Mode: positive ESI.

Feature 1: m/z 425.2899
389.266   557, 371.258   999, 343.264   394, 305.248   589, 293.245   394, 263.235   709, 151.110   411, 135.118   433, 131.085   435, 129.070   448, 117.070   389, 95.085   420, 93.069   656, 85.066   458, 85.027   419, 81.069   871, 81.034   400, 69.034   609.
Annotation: Tentative composition C24H41O6+. Eluted at 3.0 min.

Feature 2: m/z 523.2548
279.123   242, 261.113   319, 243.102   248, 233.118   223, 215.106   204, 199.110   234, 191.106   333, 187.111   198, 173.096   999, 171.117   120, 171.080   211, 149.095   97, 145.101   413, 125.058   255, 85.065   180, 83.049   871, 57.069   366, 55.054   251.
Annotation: C27H39O10+; most likely C27H38O10 as [M+H]+. No structure assigned. Eluted at 2.8 min.
Chance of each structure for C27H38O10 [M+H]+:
  Trilobolide, CC=C(C)C(=O)OC1CC2C(=C1C)C1OC(=O)C(C)(O)C1(O)C(OC(=O)C(C)CC)CC2(C)OC(C)=O (0.26)
  none of these (0.74)

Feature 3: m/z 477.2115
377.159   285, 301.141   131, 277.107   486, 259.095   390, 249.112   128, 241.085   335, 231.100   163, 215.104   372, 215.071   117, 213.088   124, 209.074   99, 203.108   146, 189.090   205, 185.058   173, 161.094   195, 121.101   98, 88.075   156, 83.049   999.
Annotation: C25H33O9+; most likely C25H32O9 as [M+H]+. No structure assigned. Eluted at 2.4 min.

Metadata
Organism or sample type: Thapsia garganica
Preparation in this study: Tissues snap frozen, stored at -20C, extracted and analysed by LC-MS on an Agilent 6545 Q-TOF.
Study: Thapsia Chemical Defense
Tags: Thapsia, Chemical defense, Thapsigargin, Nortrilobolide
